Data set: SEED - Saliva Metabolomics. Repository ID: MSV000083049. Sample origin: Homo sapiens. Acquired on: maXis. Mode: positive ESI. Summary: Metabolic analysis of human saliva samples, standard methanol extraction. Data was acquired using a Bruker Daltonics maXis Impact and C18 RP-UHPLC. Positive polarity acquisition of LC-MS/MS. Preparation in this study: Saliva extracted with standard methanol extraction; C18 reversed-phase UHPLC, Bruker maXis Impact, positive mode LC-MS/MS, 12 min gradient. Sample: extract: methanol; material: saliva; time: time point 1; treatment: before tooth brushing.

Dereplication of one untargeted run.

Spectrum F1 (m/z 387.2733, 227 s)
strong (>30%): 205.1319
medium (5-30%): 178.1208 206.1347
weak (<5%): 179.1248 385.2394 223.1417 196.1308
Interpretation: Ion formula C20H36N4NaO2+; adduct and structure open. Estimated probability 0.98.
Peak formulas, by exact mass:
- 205.1319 C10H18N2NaO+
- 178.1208 C9H17NNaO+

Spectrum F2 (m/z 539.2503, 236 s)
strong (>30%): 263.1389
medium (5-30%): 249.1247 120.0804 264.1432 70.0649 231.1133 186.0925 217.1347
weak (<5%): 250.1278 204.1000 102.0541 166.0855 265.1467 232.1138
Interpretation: Ion formula C28H35N4O7+; adduct and structure open. Estimated probability 1.00.
Peak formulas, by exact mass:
- 263.1389 C14H19N2O3+
- 249.1247 C13H17N2O3+
- 231.1133 C13H15N2O2+
- 217.1347 C13H17N2O+
- 186.0925 C12H12NO+
- 120.0804 C8H10N+
- 70.0649 C4H8N+

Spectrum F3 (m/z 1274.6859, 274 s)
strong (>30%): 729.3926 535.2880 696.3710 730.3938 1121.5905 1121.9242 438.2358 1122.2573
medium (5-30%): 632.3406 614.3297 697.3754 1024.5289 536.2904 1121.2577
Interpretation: Unknown.

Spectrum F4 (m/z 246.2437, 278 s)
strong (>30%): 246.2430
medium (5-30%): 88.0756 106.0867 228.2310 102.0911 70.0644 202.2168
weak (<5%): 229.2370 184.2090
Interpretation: Ion formula C14H32NO2+; adduct and structure open. Estimated probability 1.00.
Peak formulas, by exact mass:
- 246.2430 precursor
- 228.2310 C14H30NO+ (loss of H2O)
- 202.2168 C12H28NO+ (loss of C2H4O)

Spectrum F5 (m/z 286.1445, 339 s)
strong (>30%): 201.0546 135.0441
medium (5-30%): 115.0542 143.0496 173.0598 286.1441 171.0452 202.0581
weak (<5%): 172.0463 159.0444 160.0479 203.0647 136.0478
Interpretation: Level 2: Piperine | C17H19NO3 | [M+H]+ | O=C(C=CC=Cc1ccc2c(c1)OCO2)N1CCCCC1. Compound class: Alkaloids and derivatives.
Peak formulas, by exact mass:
- 286.1441 precursor
- 201.0546 C12H9O3+ (piece *C(=O)C=CC=Cc1ccc2c(c1)OCO2)
- 173.0598 C11H9O2+ (piece *C=CC=Cc1ccc2c(c1)OCO2)
- 171.0452 C11H7O2+
- 159.0444 C10H7O2+
- 143.0496 C10H7O+
- 135.0441 C8H7O2+
- 115.0542 C9H7+

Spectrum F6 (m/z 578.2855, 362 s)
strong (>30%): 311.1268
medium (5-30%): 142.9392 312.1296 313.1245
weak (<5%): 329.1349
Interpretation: No annotation.

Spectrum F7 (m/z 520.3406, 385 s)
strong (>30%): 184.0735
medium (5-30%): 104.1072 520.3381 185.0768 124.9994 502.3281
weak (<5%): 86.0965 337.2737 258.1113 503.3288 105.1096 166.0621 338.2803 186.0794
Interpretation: Lipid: LPC 18:2 (C26H50NO7P, [M+H]+).
Peak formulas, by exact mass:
- 520.3381 precursor
- 502.3281 C26H49NO6P+ (loss of H2O)
- 337.2737 C21H37O3+
- 184.0735 C5H15NO4P+
- 124.9994 C2H6O4P+
- 104.1072 C5H14NO+
- 86.0965 C5H12N+

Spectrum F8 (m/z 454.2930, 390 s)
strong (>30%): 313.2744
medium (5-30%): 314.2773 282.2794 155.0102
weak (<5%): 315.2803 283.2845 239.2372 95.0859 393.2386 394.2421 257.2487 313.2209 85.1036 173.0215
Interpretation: [M+H]+ of LPE 16:0, C21H44NO7P (rule-based lipid annotation).
Peak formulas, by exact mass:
- 313.2744 C19H37O3+
- 282.2794 C18H36NO+
- 155.0102 C3H8O5P+

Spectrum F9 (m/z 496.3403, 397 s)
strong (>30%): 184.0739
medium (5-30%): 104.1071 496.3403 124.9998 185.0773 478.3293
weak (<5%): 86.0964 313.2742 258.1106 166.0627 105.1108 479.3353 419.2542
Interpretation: Level 3: LPC 16:0 | C24H50NO7P | [M+H]+.
Peak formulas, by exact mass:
- 496.3403 precursor
- 478.3293 C24H49NO6P+ (loss of H2O)
- 184.0739 C5H15NO4P+
- 124.9998 C2H6O4P+
- 104.1071 C5H14NO+
- 86.0964 C5H12N+

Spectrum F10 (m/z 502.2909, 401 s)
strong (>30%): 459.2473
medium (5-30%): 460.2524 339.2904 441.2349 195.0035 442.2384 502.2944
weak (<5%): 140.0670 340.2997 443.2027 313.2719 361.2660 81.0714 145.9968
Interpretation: Tentative: LPE 18:1 (C23H46NO7P, [M+Na]+). The chain is known only by its carbons and double bonds. Class: lysophosphatidylethanolamine.
Peak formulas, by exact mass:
- 502.2944 precursor
- 459.2473 C21H41NaO7P+ (loss of C2H5N)
- 339.2904 C21H39O3+
- 195.0035 C3H9NaO6P+
- 145.9968 C2H6NNaO3P+

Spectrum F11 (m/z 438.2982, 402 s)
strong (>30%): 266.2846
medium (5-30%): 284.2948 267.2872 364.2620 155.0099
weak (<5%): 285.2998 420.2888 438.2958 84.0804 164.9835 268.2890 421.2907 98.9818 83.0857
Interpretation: [M+H]+ of C21H44NO6P. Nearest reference: LPE O-16:1; the fit is partial. The chain is known only by its carbons and double bonds. Belongs to ether lysophosphatidylethanolamine.
Peak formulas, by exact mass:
- 438.2958 precursor
- 420.2888 C21H43NO5P+ (loss of H2O)
- 364.2620 C18H39NO4P+ (loss of C3H6O2)
- 284.2948 C18H38NO+
- 266.2846 C18H36N+
- 155.0099 C3H8O5P+
- 84.0804 C5H10N+
- 83.0857 C6H11+

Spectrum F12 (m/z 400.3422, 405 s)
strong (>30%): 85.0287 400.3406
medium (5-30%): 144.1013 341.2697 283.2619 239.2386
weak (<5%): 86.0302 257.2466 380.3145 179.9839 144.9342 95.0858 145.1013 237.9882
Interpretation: Lipid: CAR 16:0 (C23H45NO4, [M+H]+).
Peak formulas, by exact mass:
- 400.3406 precursor
- 341.2697 C20H37O4+ (loss of C3H9N)
- 283.2619 C18H35O2+
- 257.2466 C16H33O2+
- 144.1013 C7H14NO2+
- 85.0287 C4H5O2+

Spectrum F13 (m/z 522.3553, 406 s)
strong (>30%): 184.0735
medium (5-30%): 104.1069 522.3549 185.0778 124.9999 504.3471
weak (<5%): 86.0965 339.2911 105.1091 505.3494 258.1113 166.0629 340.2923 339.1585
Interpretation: lysophosphatidylcholine; LPC 18:1; C26H52NO7P; [M+H]+. Double-bond position and branching are not determined.
Peak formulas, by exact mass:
- 522.3549 precursor
- 504.3471 C26H51NO6P+ (loss of H2O)
- 184.0735 C5H15NO4P+
- 124.9999 C2H6O4P+
- 104.1069 C5H14NO+
- 86.0965 C5H12N+

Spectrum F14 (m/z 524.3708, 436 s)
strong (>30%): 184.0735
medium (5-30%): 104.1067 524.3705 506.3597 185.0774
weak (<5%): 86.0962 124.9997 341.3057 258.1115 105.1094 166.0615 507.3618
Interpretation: Lipid: LPC 18:0 (C26H54NO7P, [M+H]+).
Peak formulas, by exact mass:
- 524.3705 precursor
- 506.3597 C26H53NO6P+ (loss of H2O)
- 184.0735 C5H15NO4P+
- 124.9997 C2H6O4P+
- 104.1067 C5H14NO+
- 86.0962 C5H12N+

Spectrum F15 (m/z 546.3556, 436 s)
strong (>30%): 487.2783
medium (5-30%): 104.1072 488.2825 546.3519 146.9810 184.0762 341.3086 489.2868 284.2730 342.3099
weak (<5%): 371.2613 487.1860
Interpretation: C26H54NO7P, [M+Na]+: LPC 18:0 or an isomer (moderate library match). Class: lysophosphatidylcholine.
Peak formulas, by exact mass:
- 546.3519 precursor
- 487.2783 C23H45NaO7P+ (loss of C3H9N)
- 341.3086 C24H39N+•
- 184.0762 C12H10NO+
- 146.9810 C2H5NaO4P+
- 104.1072 C5H14NO+

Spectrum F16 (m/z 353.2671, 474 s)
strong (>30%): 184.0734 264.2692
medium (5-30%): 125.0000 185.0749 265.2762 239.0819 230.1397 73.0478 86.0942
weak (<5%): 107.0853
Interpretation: Unassigned.

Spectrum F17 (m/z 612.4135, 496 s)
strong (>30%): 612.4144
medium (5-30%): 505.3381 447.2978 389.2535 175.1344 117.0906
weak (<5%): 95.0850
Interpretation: No confident match or formula.

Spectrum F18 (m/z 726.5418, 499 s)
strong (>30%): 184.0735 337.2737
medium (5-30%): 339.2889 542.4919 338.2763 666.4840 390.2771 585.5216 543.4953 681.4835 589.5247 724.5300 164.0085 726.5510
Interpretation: Ion formula C41H77NO7P+; adduct and structure open. Likely class: Glycerophospholipids. Estimated probability 0.99.
Peak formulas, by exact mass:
- 726.5510 precursor
- 681.4835 C39H70O7P+ (loss of C2H7N)
- 666.4840 C38H69NO6P+ (loss of C3H8O)
- 585.5216 C39H69O3+
- 542.4919 C36H64NO2+
- 339.2889 C21H39O3+
- 337.2737 C21H37O3+
- 184.0735 C5H15NO4P+

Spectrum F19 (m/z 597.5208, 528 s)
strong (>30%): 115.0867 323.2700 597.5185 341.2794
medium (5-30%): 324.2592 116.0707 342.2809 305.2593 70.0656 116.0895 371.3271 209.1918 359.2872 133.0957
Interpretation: Likely formula C35H68N2O5 ([M+H]+, ion C35H69N2O5+). Likely class: Carboxylic acids and derivatives. Estimated probability 0.99.
Chance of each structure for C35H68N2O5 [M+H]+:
- CCCCCCCCCCCCCCCC(=O)OC(CCCCCCCCCCC)CC(=O)NC(CCCN)C(=O)O (in silico) 19%
- CCCCCCCCCCCCCCCC(=O)OC(CCCCCC)CCCCCCC(=O)NC(CCCN)C(=O)O 4%
- CCCCCCCCCCCCCCCC(=O)NCCCC(NC(=O)CC(O)CCCCCCCCCCC)C(=O)O (in silico) 3%
- not listed 74%
Peak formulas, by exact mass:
- 597.5185 precursor
- 371.3271 C21H43N2O3+
- 341.2794 C19H37N2O3+
- 323.2700 C19H35N2O2+
- 305.2593 C19H33N2O+
- 116.0707 C5H10NO2+
- 115.0867 C5H11N2O+
- 70.0656 C4H8N+

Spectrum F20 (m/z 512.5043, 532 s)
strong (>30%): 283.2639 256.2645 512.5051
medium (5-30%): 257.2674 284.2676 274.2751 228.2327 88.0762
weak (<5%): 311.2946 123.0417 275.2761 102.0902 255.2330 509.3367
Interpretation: Ion formula C32H66NO3+; adduct and structure open. Likely class: Fatty Acyls. Estimated probability 0.94.
Peak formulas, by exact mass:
- 512.5051 precursor
- 311.2946 C20H39O2+
- 283.2639 C18H35O2+
- 274.2751 C16H36NO2+
- 256.2645 C16H34NO+
- 228.2327 C14H30NO+
- 88.0762 C4H10NO+

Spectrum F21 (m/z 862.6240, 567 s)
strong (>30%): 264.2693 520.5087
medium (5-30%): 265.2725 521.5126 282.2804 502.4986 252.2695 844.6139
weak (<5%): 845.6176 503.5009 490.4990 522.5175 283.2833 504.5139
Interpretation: C46H87NO13, seen as [M+H]+: Hex2Cer 18:1;O2/16:0. Double-bond positions are not determined. Compound class: dihexosylceramide.
Peak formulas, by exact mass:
- 844.6139 C46H86NO12+ (loss of H2O)
- 520.5087 C34H66NO2+
- 504.5139 C34H66NO+
- 502.4986 C34H64NO+
- 490.4990 C33H64NO+
- 282.2804 C18H36NO+
- 264.2693 C18H34N+
- 252.2695 C17H34N+

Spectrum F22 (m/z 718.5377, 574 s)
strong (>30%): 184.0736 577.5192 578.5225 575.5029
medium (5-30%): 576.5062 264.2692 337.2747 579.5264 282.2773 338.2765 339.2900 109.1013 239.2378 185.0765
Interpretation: Ion formula C39H77NO8P+; adduct and structure open. Likely class: Glycerophospholipids. Estimated probability 0.99.
Peak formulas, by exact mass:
- 577.5192 C37H69O4+
- 575.5029 C37H67O4+
- 339.2900 C21H39O3+
- 337.2747 C21H37O3+
- 264.2692 C18H34N+
- 239.2378 C16H31O+
- 184.0736 C5H15NO4P+
- 109.1013 C8H13+

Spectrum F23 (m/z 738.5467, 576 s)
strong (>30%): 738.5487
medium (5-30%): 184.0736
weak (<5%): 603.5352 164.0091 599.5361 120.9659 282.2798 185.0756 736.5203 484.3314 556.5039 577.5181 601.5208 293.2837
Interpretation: Lipid: PC O-34:5 (C42H76NO7P, [M+H]+). Only the total of carbons and double bonds is known.
Peak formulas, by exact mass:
- 738.5487 precursor
- 603.5352 C39H71O4+
- 601.5208 C39H69O4+
- 577.5181 C37H69O4+
- 293.2837 C20H37O+
- 282.2798 C18H36NO+
- 184.0736 C5H15NO4P+

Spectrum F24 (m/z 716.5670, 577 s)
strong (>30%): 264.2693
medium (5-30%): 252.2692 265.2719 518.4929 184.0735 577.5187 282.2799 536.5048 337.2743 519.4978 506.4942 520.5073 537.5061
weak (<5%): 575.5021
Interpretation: Likely formula C40H77NO9 ([M+H]+, ion C40H78NO9+). Likely class: Sphingolipids. Estimated probability 0.98.
Peak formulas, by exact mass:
- 577.5187 C37H69O4+
- 575.5021 C37H67O4+
- 536.5048 C34H66NO3+
- 520.5073 C34H66NO2+
- 518.4929 C34H64NO2+
- 506.4942 C33H64NO2+
- 337.2743 C21H37O3+
- 282.2799 C18H36NO+
- 264.2693 C18H34N+
- 252.2692 C17H34N+
- 184.0735 C9H12O4+•

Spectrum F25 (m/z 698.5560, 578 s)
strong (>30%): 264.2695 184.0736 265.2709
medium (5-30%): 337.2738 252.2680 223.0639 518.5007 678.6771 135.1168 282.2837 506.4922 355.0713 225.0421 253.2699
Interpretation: Fragments are those of a hexosylceramide. Mass fits HexCer 18:1;O2/16:1, C40H75NO8, as [M+H]+. Double-bond positions are not determined.
Peak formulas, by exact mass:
- 506.4922 C33H64NO2+
- 337.2738 C21H37O3+
- 264.2695 C18H34N+
- 252.2680 C17H34N+
- 135.1168 C10H15+

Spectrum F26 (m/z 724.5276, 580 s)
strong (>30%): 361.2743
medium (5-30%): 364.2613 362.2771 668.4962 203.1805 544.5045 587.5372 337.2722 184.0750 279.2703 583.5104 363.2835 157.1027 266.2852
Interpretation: Ion formula C41H75NO7P+; adduct and structure open. Likely class: Glycerophospholipids. Estimated probability 0.99.
Peak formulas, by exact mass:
- 587.5372 C39H71O3+
- 583.5104 C39H67O3+
- 361.2743 C23H37O3+
- 337.2722 C21H37O3+
- 266.2852 C18H36N+
- 203.1805 C15H23+
- 184.0750 C12H10NO+

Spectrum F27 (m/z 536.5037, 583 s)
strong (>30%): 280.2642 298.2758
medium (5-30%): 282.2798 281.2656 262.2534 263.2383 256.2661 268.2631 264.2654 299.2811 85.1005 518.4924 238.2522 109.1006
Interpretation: Likely formula C34H65NO3 ([M+H]+, ion C34H66NO3+). Estimated probability 0.95.
Peak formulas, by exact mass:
- 518.4924 C34H64NO2+ (loss of H2O)
- 298.2758 C18H36NO2+
- 282.2798 C18H36NO+
- 280.2642 C18H34NO+
- 268.2631 C17H34NO+
- 263.2383 C18H31O+
- 262.2534 C18H32N+
- 238.2522 C16H32N+
- 109.1006 C8H13+
- 85.1005 C6H13+

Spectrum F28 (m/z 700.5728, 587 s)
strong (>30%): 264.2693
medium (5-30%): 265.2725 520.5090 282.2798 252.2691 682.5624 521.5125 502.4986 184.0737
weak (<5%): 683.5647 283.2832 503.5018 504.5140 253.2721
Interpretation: HexCer 18:1;O2/16:0, C40H77NO8, [M+H]+; hexosylceramide by its class-specific fragments.
Peak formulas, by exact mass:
- 682.5624 C40H76NO7+ (loss of H2O)
- 520.5090 C34H66NO2+
- 502.4986 C34H64NO+
- 282.2798 C18H36NO+
- 264.2693 C18H34N+
- 252.2691 C17H34N+

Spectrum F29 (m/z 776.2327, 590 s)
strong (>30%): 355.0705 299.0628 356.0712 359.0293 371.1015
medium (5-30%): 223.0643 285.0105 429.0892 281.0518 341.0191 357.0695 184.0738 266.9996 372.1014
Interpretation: No annotation.

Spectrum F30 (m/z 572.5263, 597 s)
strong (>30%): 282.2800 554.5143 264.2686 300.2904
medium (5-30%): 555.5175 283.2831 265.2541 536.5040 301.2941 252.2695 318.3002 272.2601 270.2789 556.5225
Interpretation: Likely formula C34H69NO5 ([M+H]+, ion C34H70NO5+). Estimated probability 0.99.
Peak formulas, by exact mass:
- 554.5143 C34H68NO4+ (loss of H2O)
- 536.5040 C34H66NO3+ (loss of 2 H2O)
- 318.3002 C18H40NO3+
- 300.2904 C18H38NO2+
- 282.2800 C18H36NO+
- 272.2601 C16H34NO2+
- 270.2789 C17H36NO+
- 265.2541 C18H33O+
- 264.2686 C18H34N+
- 252.2695 C17H34N+

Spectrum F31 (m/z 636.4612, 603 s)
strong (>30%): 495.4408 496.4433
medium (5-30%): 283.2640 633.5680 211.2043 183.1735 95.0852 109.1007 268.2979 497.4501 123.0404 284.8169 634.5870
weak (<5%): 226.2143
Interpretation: PE 28:0, C33H66NO8P, [M+H]+; phosphatidylethanolamine by its class-specific fragments. Only the total of carbons and double bonds is known.
Peak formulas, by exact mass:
- 495.4408 C31H59O4+
- 283.2640 C18H35O2+
- 183.1735 C12H23O+
- 109.1007 C8H13+
- 95.0852 C7H11+

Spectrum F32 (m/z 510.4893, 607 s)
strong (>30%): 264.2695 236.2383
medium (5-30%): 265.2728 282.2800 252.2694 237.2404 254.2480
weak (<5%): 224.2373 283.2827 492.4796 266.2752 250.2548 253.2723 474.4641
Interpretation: Cer 32:1;O2, C32H63NO3, [M+H]+; ceramide by its class-specific fragments.
Peak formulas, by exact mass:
- 282.2800 C18H36NO+
- 264.2695 C18H34N+
- 254.2480 C16H32NO+
- 252.2694 C17H34N+
- 236.2383 C16H30N+
- 224.2373 C15H30N+

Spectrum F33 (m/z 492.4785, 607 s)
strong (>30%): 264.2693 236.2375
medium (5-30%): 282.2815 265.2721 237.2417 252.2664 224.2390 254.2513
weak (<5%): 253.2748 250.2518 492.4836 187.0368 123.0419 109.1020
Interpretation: Level 3: Cer 32:1;O2 | C32H63NO3 | [M+H-H2O]+. Only the total of carbons and double bonds is known.
Peak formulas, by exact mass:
- 264.2693 C18H34N+
- 236.2375 C16H30N+
